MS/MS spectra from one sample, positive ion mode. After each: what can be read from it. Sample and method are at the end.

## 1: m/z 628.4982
strong (>30%): 611.4722 [C32H67O10+ (loss of NH3)] 415.2542 [C18H39O10+] 285.2727 265.1614 221.1402 [C13H19NO2+•] 220.1293 200.1368 133.0857 [C6H13O3+] 89.0599 [C4H9O2+]
medium (5-30%): 628.4982 [precursor] 612.4712 [C31H66NO10+ (loss of CH4)] 525.4215 350.8892 249.1735 [C15H23NO2+•] 239.1453 175.0945 113.0619 87.0431 [C4H7O2+]
ID: The ion is C32H70NO10+. Class: Organooxygen compounds. Confidence 0.93. RT = 384 s

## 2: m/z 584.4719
strong (>30%): 89.0591 [C4H9O2+] 57.0698 [C4H9+]
medium (5-30%): 84.0813 79.0540 [C6H7+] 73.0630 71.0838
weak (<5%): 104.1052
ID: The ion is C30H66NO9+. Confidence 0.99. RT = 386 s

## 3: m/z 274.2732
strong (>30%): 234.1208 217.0698 88.0759 [C4H10NO+] 87.0422 70.0651 [C4H8N+] 57.0695 [C4H9+]
medium (5-30%): 203.0718 182.0810 171.1131
weak (<5%): 55.0624
ID: C16H36NO2+; most likely C16H35NO2 as [M+H]+. No structure assigned. Confidence 0.92. RT = 389 s.
Candidates, with the chance of each: Lauryldiethanolamine, CCCCCCCCCCCCN(CCO)CCO as [M+H]+ 0.44 | Palmitic acid, CCCCCCCCCCCCCCCC(=O)O as [M+NH4]+ 0.13 | none of these 0.43

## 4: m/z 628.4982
strong (>30%): 133.0859 [C6H13O3+] 89.0598 [C4H9O2+] 73.0641 [C4H9O+] 71.0853 [C5H11+]
medium (5-30%): 311.2959 [C20H39O2+] 166.1073 [C6H16NO4+] 87.0409 85.1008 [C6H13+] 69.0684 57.0693 [C4H9+]
weak (<5%): 175.0531 135.0915
ID: The ion is C32H70NO10+. Confidence 0.99. RT = 389 s

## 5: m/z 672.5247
strong (>30%): 338.2632 133.0841 90.0660 89.0602 [C4H9O2+] 71.0850 [C5H11+]
medium (5-30%): 410.2975 131.0696 [C6H11O3+] 111.1161 [C8H15+] 87.0411 83.0848 [C6H11+] 73.0649 [C4H9O+] 73.0273 69.0689 [C5H9+] 57.0696 [C4H9+]
weak (<5%): 656.3541 446.7018 309.2785 [C20H37O2+]
ID: C34H74NO11+; most likely C34H70O11 as [M+NH4]+. No structure assigned. Confidence 0.93. RT = 392 s.
Candidates for C34H70O11 [M+NH4]+, with the chance of each: CCCCCCCCCCCCCCOCCOCCOCCOCCOCCOCCOCCOCCOCCOCCO 0.46 | CCCCCCCOCCOCCOCCOCCOCCOCCOCCOCCOCCOCCOCCCCCCC 0.18 | CCCCCCCCOCCOCCOCCOCCOCCOCCOCCOCCOCCOCCOCCCCCC 0.05 | CCCCCCCCCCOCCOCCOCCOCCOCCOCCOCCOCCOCCOCCOCCCC 0.04 | none of these 0.27

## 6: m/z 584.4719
strong (>30%): 89.0592 [C4H9O2+] 85.1007 [C6H13+]
medium (5-30%): 538.4768 485.9721 200.1341 177.1103 117.0911 [C6H13O2+] 87.0439 [C4H7O2+] 73.0261 57.0694 [C4H9+]
weak (<5%): 255.1361
ID: C30H66NO9+; most likely C30H62O9 as [M+NH4]+. No structure assigned. Confidence 0.96. RT = 396 s.
Candidates for C30H62O9 [M+NH4]+, with the chance of each: CCCCCCCCCCCCCCOCCOCCOCCOCCOCCOCCOCCOCCO 0.46 | CCCCCCCCOCCOCCOCCOCCOCCOCCOCCOCCOCCCCCC 0.15 | CCCCCCCOCCOCCOCCOCCOCCOCCOCCOCCOCCCCCCC 0.05 | CCCCCCCCCCOCCOCCOCCOCCOCCOCCOCCOCCOCCCC 0.04 | none of these 0.30

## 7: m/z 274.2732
strong (>30%): 105.0695 88.0753 [C4H10NO+] 70.0653 [C4H8N+] 59.0494 [C3H7O+] 57.0696 [C4H9+]
medium (5-30%): 95.0866 93.0313
weak (<5%): 149.1304
ID: The ion is C16H36NO2+. Confidence 0.99. RT = 399 s.
Candidates, with the chance of each: Lauryldiethanolamine, CCCCCCCCCCCCN(CCO)CCO as [M+H]+ 0.21 | 2-[2-ethyldecyl(2-hydroxyethyl)amino]ethanol, CCCCCCCCC(CC)CN(CCO)CCO as [M+H]+ 0.05 | Palmitic acid, CCCCCCCCCCCCCCCC(=O)O as [M+NH4]+ 0.04 | none of these 0.70

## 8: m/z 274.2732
strong (>30%): 102.0902 59.0679 59.0484 [C3H7O+] 57.0700 [C4H9+]
medium (5-30%): 193.1004 131.0473
weak (<5%): 70.0648 [C4H8N+]
ID: The ion is C16H36NO2+. Confidence 0.95. RT = 400 s

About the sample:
Sample origin: Tunicata
Instrument: 6545 Q-TOF LC/MS
Preparation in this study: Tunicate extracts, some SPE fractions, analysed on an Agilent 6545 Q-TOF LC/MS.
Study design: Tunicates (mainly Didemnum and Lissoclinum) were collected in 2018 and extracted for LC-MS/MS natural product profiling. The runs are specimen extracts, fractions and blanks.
Method: Agilent 6545 Q-TOF LC/MS
Material: tunicate
Title: South African Tunicate 2018 collection in Algoa Bay
